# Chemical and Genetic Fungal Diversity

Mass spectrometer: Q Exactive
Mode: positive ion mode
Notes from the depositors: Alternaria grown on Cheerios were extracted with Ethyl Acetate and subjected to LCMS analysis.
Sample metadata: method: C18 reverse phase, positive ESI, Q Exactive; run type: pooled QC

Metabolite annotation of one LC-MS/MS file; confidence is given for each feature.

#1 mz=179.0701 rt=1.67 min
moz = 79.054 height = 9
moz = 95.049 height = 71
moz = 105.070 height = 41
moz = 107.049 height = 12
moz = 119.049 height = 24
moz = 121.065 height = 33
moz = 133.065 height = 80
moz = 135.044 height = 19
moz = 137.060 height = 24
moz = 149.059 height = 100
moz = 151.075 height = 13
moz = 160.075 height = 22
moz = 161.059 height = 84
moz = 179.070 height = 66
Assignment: Ion formula C10H11O3+; adduct and structure open. (p = 1.00).
Peak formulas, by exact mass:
- m/z 179.070 precursor
- m/z 161.059 C10H9O2+ (loss of H2O)
- m/z 151.075 C9H11O2+ (loss of CO)
- m/z 149.059 C9H9O2+ (loss of CH2O)
- m/z 137.060 C8H9O2+ (loss of C2H2O)
- m/z 135.044 C8H7O2+ (loss of C2H4O)
- m/z 133.065 C9H9O+ (loss of CH2O2)
- m/z 121.065 C8H9O+ (loss of C2H2O2)
- m/z 119.049 C8H7O+ (loss of C2H4O2)
- m/z 107.049 C7H7O+ (loss of C3H4O2)
- m/z 105.070 C8H9+ (loss of C2H2O3)
- m/z 95.049 C6H7O+ (loss of C4H4O2)
- m/z 79.054 C6H7+

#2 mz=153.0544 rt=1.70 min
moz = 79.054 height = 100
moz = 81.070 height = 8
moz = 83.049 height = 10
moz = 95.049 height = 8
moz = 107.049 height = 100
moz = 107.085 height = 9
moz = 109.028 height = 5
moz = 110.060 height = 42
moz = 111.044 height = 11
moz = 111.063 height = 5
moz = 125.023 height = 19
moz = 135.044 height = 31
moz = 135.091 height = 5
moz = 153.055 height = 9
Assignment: Ion C8H9O3+, likely [M+H]+ of C8H8O3; structure open. (p = 0.96).
Possible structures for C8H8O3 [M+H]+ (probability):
- 6,8a-dihydro-4aH-pyrano[3,2-b]pyran-2-one, O=C1C=CC2OCC=CC2O1 (0.06)
- CC1OC1C=C1C=CC(=O)O1 (in silico) (0.06)
- 5-[(E)-4-hydroxybut-2-enylidene]furan-2-one, O=C1C=CC(=CC=CCO)O1 (0.03)
- none of these (0.85)
Peak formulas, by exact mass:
- m/z 153.055 precursor
- m/z 135.044 C8H7O2+ (loss of H2O)
- m/z 125.023 C6H5O3+ (loss of C2H4)
- m/z 111.044 C6H7O2+ (loss of C2H2O)
- m/z 109.028 C6H5O2+ (loss of C2H4O)
- m/z 107.049 C7H7O+ (loss of CH2O2)
- m/z 95.049 C6H7O+ (loss of C2H2O2)
- m/z 83.049 C5H7O+ (loss of C3H2O2)
- m/z 81.070 C6H9+ (loss of C2O3)
- m/z 79.054 C6H7+ (loss of C2H2O3)

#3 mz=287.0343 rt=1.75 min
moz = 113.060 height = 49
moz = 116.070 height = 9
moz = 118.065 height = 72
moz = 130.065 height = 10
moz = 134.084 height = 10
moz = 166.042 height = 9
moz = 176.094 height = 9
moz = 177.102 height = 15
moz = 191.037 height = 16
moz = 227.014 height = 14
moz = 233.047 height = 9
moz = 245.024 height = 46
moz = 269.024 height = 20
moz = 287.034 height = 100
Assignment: Tentative composition C12H13Cl2N2O2+. (p = 0.82).
Peak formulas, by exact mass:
- m/z 287.034 precursor
- m/z 269.024 C12H11Cl2N2O+ (loss of H2O)
- m/z 245.024 C10H11Cl2N2O+ (loss of C2H2O)
- m/z 233.047 C12H10ClN2O+ (loss of H3ClO)
- m/z 227.014 C10H9Cl2N2+ (loss of C2H4O2)
- m/z 191.037 C10H8ClN2+ (loss of C2H5ClO2)
- m/z 177.102 C10H13N2O+
- m/z 176.094 C10H12N2O+•
- m/z 166.042 C9H9ClN+
- m/z 134.084 C8H10N2+•
- m/z 130.065 C9H8N+
- m/z 118.065 C8H8N+
- m/z 116.070 C5H10NO2+
- m/z 113.060 C6H9O2+

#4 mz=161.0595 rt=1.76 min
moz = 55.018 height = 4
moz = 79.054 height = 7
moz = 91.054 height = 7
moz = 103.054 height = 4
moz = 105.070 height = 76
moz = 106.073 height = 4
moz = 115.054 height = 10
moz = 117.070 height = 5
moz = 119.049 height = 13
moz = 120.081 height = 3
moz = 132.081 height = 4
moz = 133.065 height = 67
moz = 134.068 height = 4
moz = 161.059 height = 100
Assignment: Ion formula C10H9O2+; adduct and structure open. May be an in-source fragment. (p = 1.00).
Peak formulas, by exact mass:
- m/z 161.059 precursor
- m/z 133.065 C9H9O+ (loss of CO)
- m/z 119.049 C8H7O+ (loss of C2H2O)
- m/z 117.070 C9H9+ (loss of CO2)
- m/z 115.054 C9H7+ (loss of CH2O2)
- m/z 105.070 C8H9+ (loss of C2O2)
- m/z 103.054 C8H7+ (loss of C2H2O2)
- m/z 91.054 C7H7+ (loss of C3H2O2)
- m/z 79.054 C6H7+ (loss of C4H2O2)
- m/z 55.018 C3H3O+

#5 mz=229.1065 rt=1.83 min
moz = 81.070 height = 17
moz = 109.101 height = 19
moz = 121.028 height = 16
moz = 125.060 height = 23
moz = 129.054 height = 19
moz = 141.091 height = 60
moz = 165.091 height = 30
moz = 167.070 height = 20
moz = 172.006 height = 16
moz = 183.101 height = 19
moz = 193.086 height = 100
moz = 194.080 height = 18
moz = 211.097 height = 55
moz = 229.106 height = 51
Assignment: Level 4: C11H16O5 | [M+H]+.
Peak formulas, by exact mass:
- m/z 229.106 precursor
- m/z 211.097 C11H15O4+ (loss of H2O)
- m/z 193.086 C11H13O3+ (loss of 2 H2O)
- m/z 183.101 C10H15O3+ (loss of CH2O2)
- m/z 167.070 C9H11O3+ (loss of C2H6O2)
- m/z 165.091 C10H13O2+ (loss of CH2O2 + H2O)
- m/z 141.091 C8H13O2+ (loss of C3H4O3)
- m/z 129.054 C6H9O3+
- m/z 125.060 C7H9O2+
- m/z 121.028 C7H5O2+
- m/z 109.101 C8H13+
- m/z 81.070 C6H9+

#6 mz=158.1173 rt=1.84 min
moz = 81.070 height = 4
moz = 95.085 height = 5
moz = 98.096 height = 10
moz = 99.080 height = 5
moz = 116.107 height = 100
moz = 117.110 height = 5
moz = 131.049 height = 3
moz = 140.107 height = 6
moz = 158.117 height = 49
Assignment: Ion C8H16NO2+, likely [M+H]+ of C8H15NO2; structure open. (p = 0.74).
Peak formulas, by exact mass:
- m/z 158.117 precursor
- m/z 140.107 C8H14NO+ (loss of H2O)
- m/z 116.107 C6H14NO+ (loss of C2H2O)
- m/z 99.080 C6H11O+ (loss of C2H5NO)
- m/z 98.096 C6H12N+ (loss of C2H4O2)
- m/z 95.085 C7H11+ (loss of CH5NO2)

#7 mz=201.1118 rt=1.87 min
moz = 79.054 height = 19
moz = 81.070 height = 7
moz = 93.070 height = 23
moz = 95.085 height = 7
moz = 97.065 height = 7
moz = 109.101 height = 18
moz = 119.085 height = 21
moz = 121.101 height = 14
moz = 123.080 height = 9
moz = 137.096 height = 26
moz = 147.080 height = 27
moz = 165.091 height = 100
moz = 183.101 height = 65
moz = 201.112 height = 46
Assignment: Ion C10H17O4+, likely [M+H]+ of C10H16O4; structure open. (p = 0.93).
Peak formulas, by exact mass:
- m/z 201.112 precursor
- m/z 183.101 C10H15O3+ (loss of H2O)
- m/z 165.091 C10H13O2+ (loss of 2 H2O)
- m/z 147.080 C10H11O+ (loss of 3 H2O)
- m/z 137.096 C9H13O+ (loss of CH2O2 + H2O)
- m/z 123.080 C8H11O+ (loss of C2H6O3)
- m/z 121.101 C9H13+ (loss of CH4O4)
- m/z 119.085 C9H11+ (loss of CH6O4)
- m/z 109.101 C8H13+ (loss of C2H4O4)
- m/z 97.065 C6H9O+
- m/z 95.085 C7H11+
- m/z 93.070 C7H9+
- m/z 81.070 C6H9+
- m/z 79.054 C6H7+

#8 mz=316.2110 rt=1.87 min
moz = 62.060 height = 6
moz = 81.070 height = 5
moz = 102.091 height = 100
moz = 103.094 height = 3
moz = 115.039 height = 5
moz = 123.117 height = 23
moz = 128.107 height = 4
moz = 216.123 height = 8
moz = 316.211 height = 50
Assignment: Ion C16H30NO5+, likely [M+H]+ of C16H29NO5; structure open. Likely class: Fatty Acyls. (p = 0.90).
Possible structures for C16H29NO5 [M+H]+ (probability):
- COC(=O)CCC(=O)OCCN1C(C)(C)CC(O)CC1(C)C (0.11)
- CC1(C)CC(OC(=O)CCCC(=O)O)CC(C)(C)N1CCO (in silico) (0.03)
- COC(=O)CCC(=O)OC1CC(C)(C)N(CCO)C(C)(C)C1 (in silico) (0.03)
- none of these (0.83)
Peak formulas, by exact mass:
- m/z 316.211 precursor
- m/z 216.123 C10H18NO4+
- m/z 123.117 C9H15+
- m/z 115.039 C5H7O3+
- m/z 102.091 C5H12NO+
- m/z 81.070 C6H9+
- m/z 62.060 C2H8NO+

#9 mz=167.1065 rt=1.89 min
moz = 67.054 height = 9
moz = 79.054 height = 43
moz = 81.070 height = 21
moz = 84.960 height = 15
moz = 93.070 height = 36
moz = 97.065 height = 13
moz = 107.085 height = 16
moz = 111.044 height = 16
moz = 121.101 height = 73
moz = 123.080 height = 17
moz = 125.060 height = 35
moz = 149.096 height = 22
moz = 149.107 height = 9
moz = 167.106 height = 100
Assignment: Ion formula C10H15O2+; adduct and structure open. (p = 1.00).
Peak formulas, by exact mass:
- m/z 167.106 precursor
- m/z 149.096 C10H13O+ (loss of H2O)
- m/z 125.060 C7H9O2+ (loss of C3H6)
- m/z 123.080 C8H11O+ (loss of C2H4O)
- m/z 121.101 C9H13+ (loss of CH2O2)
- m/z 111.044 C6H7O2+ (loss of C4H8)
- m/z 107.085 C8H11+ (loss of C2H4O2)
- m/z 97.065 C6H9O+ (loss of C4H6O)
- m/z 93.070 C7H9+ (loss of C3H6O2)
- m/z 81.070 C6H9+ (loss of C4H6O2)
- m/z 79.054 C6H7+ (loss of C4H8O2)
- m/z 67.054 C5H7+

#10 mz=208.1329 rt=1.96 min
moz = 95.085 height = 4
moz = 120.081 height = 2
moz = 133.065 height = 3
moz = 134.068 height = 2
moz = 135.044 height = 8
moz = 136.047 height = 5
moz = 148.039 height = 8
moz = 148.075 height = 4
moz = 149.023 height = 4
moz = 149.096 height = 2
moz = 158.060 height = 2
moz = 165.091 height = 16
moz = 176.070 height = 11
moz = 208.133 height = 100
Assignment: Ion formula C12H18NO2+; adduct and structure open. (p = 0.96).
Peak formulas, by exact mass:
- m/z 208.133 precursor
- m/z 165.091 C10H13O2+ (loss of C2H5N)
- m/z 149.096 C10H13O+ (loss of C2H5NO)
- m/z 148.075 C9H10NO+ (loss of C3H8O)
- m/z 135.044 C8H7O2+ (loss of C4H11N)
- m/z 133.065 C9H9O+ (loss of C3H9NO)
- m/z 120.081 C8H10N+ (loss of C4H8O2)
- m/z 95.085 C7H11+

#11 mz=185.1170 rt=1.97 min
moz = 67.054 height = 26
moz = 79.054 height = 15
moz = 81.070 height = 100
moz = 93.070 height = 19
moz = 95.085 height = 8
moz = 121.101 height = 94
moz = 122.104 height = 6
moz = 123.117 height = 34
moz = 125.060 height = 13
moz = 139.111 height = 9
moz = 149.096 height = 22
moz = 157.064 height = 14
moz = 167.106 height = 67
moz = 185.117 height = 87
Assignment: Ion C10H17O3+, likely [M+H]+ of C10H16O3; structure open. (p = 0.94).
Peak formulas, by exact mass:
- m/z 185.117 precursor
- m/z 167.106 C10H15O2+ (loss of H2O)
- m/z 149.096 C10H13O+ (loss of 2 H2O)
- m/z 139.111 C9H15O+ (loss of CH2O2)
- m/z 125.060 C7H9O2+ (loss of C3H8O)
- m/z 123.117 C9H15+ (loss of CH2O3)
- m/z 121.101 C9H13+ (loss of CH2O2 + H2O)
- m/z 95.085 C7H11+ (loss of C3H6O3)
- m/z 93.070 C7H9+ (loss of C3H8O3)
- m/z 81.070 C6H9+
- m/z 79.054 C6H7+
- m/z 67.054 C5H7+

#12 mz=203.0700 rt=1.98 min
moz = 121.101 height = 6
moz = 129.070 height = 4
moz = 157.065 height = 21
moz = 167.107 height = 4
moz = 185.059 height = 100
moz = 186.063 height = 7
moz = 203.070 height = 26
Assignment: Ion formula C12H11O3+; adduct and structure open. (p = 1.00).
Peak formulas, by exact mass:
- m/z 203.070 precursor
- m/z 185.059 C12H9O2+ (loss of H2O)
- m/z 157.065 C11H9O+ (loss of CH2O2)

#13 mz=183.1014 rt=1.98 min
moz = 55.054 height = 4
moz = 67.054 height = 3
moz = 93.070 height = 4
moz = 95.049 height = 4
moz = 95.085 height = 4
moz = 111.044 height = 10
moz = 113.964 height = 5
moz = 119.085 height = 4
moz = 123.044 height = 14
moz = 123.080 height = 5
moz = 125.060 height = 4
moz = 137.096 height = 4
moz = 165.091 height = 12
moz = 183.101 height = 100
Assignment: Ion formula C10H15O3+; adduct and structure open. (p = 1.00).
Peak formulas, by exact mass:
- m/z 183.101 precursor
- m/z 165.091 C10H13O2+ (loss of H2O)
- m/z 137.096 C9H13O+ (loss of CH2O2)
- m/z 125.060 C7H9O2+ (loss of C3H6O)
- m/z 123.080 C8H11O+ (loss of C2H4O2)
- m/z 123.044 C7H7O2+ (loss of C3H8O)
- m/z 119.085 C9H11+ (loss of CH2O2 + H2O)
- m/z 111.044 C6H7O2+ (loss of C4H8O)
- m/z 95.085 C7H11+ (loss of C3H4O3)
- m/z 95.049 C6H7O+ (loss of C4H8O2)
- m/z 93.070 C7H9+ (loss of C3H6O3)
- m/z 67.054 C5H7+
- m/z 55.054 C4H7+

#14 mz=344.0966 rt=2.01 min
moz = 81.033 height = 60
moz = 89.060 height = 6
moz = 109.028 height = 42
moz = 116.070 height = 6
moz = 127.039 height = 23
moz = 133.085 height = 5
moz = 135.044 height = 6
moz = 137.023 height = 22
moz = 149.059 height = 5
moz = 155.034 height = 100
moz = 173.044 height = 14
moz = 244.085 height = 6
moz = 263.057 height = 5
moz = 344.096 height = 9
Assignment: Ion C14H18NO9+, likely [M+NH4]+ of C14H14O9; structure open. (p = 0.91).
Peak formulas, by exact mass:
- m/z 344.096 precursor
- m/z 173.044 C7H9O5+
- m/z 155.034 C7H7O4+
- m/z 149.059 C9H9O2+
- m/z 137.023 C7H5O3+
- m/z 135.044 C8H7O2+
- m/z 133.085 C6H13O3+
- m/z 127.039 C6H7O3+
- m/z 109.028 C6H5O2+
- m/z 89.060 C4H9O2+
- m/z 81.033 C5H5O+

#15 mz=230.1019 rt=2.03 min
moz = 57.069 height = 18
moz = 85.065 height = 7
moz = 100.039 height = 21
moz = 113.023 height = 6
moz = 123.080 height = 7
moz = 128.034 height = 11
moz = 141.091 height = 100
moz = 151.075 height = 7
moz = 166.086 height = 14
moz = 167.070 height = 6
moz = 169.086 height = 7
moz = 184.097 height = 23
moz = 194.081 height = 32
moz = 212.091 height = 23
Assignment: Ion C10H16NO5+, likely [M+H]+ of C10H15NO5; structure open. (p = 0.81).
Peak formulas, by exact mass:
- m/z 212.091 C10H14NO4+ (loss of H2O)
- m/z 194.081 C10H12NO3+ (loss of 2 H2O)
- m/z 184.097 C9H14NO3+ (loss of CH2O2)
- m/z 169.086 C9H13O3+ (loss of CH3NO2)
- m/z 167.070 C9H11O3+ (loss of CH5NO2)
- m/z 166.086 C9H12NO2+ (loss of CH2O2 + H2O)
- m/z 151.075 C9H11O2+ (loss of CH5NO3)
- m/z 141.091 C8H13O2+ (loss of C2H3NO3)
- m/z 128.034 C5H6NO3+
- m/z 123.080 C8H11O+
- m/z 113.023 C5H5O3+
- m/z 100.039 C4H6NO2+
- m/z 85.065 C5H9O+
- m/z 57.069 C4H9+

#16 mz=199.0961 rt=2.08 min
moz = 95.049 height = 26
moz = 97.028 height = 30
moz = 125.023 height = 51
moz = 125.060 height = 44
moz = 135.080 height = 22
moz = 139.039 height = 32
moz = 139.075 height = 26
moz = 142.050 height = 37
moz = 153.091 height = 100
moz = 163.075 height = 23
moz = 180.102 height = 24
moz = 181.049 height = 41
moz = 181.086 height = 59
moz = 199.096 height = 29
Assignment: Ion C10H15O4+, likely [M+H]+ of C10H14O4; structure open. (p = 0.93).
Peak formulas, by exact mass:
- m/z 199.096 precursor
- m/z 181.086 C10H13O3+ (loss of H2O)
- m/z 163.075 C10H11O2+ (loss of 2 H2O)
- m/z 153.091 C9H13O2+ (loss of CH2O2)
- m/z 139.075 C8H11O2+ (loss of C2H4O2)
- m/z 139.039 C7H7O3+ (loss of C3H8O)
- m/z 135.080 C9H11O+ (loss of CH2O2 + H2O)
- m/z 125.060 C7H9O2+ (loss of C3H6O2)
- m/z 125.023 C6H5O3+ (loss of C4H10O)
- m/z 97.028 C5H5O2+
- m/z 95.049 C6H7O+

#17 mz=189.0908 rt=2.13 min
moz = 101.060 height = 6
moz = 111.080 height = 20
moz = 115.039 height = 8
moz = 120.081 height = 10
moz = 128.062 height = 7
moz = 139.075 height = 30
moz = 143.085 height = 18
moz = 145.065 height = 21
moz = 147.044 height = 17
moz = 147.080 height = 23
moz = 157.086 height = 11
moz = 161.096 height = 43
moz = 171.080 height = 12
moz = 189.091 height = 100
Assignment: Precursor ion composition C12H13O2+; no structure assigned.
Peak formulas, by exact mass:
- m/z 189.091 precursor
- m/z 171.080 C12H11O+ (loss of H2O)
- m/z 161.096 C11H13O+ (loss of CO)
- m/z 147.080 C10H11O+ (loss of C2H2O)
- m/z 147.044 C9H7O2+ (loss of C3H6)
- m/z 145.065 C10H9O+ (loss of C2H4O)
- m/z 143.085 C11H11+ (loss of CH2O2)
- m/z 139.075 C8H11O2+ (loss of C4H2)
- m/z 128.062 C10H8+•
- m/z 101.060 C5H9O2+ (loss of C7H4)

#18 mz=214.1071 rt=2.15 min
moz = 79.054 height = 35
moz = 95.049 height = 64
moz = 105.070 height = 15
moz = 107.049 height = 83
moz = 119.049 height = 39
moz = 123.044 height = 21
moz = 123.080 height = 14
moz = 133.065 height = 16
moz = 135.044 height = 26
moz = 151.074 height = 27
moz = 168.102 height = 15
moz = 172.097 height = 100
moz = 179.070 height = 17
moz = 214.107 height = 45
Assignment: Ion formula C10H16NO4+; adduct and structure open. (p = 1.00).
Peak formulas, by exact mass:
- m/z 214.107 precursor
- m/z 179.070 C10H11O3+ (loss of H2O + NH3)
- m/z 172.097 C8H14NO3+ (loss of C2H2O)
- m/z 168.102 C9H14NO2+ (loss of CH2O2)
- m/z 135.044 C8H7O2+ (loss of C2H9NO2)
- m/z 133.065 C9H9O+ (loss of CH7NO3)
- m/z 123.080 C8H11O+ (loss of C2H5NO3)
- m/z 123.044 C7H7O2+ (loss of C3H9NO2)
- m/z 119.049 C8H7O+ (loss of C2H9NO3)
- m/z 107.049 C7H7O+
- m/z 105.070 C8H9+
- m/z 95.049 C6H7O+
- m/z 79.054 C6H7+

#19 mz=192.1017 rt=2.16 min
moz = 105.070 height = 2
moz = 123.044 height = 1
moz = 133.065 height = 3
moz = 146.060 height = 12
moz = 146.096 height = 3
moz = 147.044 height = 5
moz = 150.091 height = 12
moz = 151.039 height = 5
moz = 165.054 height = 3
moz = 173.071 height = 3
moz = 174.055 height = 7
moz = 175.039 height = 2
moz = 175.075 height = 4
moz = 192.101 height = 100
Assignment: Ion formula C11H14NO2+; adduct and structure open. (p = 0.98).
Peak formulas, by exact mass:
- m/z 192.101 precursor
- m/z 175.075 C11H11O2+ (loss of NH3)
- m/z 150.091 C9H12NO+ (loss of C2H2O)
- m/z 147.044 C9H7O2+ (loss of C2H7N)
- m/z 146.096 C10H12N+ (loss of CH2O2)
- m/z 146.060 C9H8NO+ (loss of C2H6O)
- m/z 133.065 C9H9O+ (loss of C2H5NO)
- m/z 123.044 C7H7O2+ (loss of C4H7N)
- m/z 105.070 C8H9+ (loss of C3H5NO2)

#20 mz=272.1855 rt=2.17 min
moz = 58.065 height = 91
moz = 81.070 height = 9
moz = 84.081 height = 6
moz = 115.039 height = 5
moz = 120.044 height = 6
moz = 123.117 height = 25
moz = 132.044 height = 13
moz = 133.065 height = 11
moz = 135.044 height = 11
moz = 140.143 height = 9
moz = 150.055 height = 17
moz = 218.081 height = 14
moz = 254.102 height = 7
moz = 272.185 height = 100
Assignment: Ion C14H26NO4+, likely [M+H]+ of C14H25NO4; structure open. (p = 0.94).
Possible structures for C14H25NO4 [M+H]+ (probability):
- CC1(C)CC(OC(=O)CCCC(=O)O)CC(C)(C)N1 (0.19)
- COC(=O)CCC(=O)OC1CC(C)(C)NC(C)(C)C1 (0.19)
- CC(CC(=O)OC1CC(C)(C)NC(C)(C)C1)C(=O)O (0.04)
- none of these (0.58)
Peak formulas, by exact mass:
- m/z 272.185 precursor
- m/z 140.143 C9H18N+
- m/z 135.044 C8H7O2+
- m/z 133.065 C9H9O+
- m/z 132.044 C8H6NO+
- m/z 123.117 C9H15+
- m/z 120.044 C7H6NO+
- m/z 115.039 C5H7O3+
- m/z 84.081 C5H10N+
- m/z 81.070 C6H9+
- m/z 58.065 C3H8N+
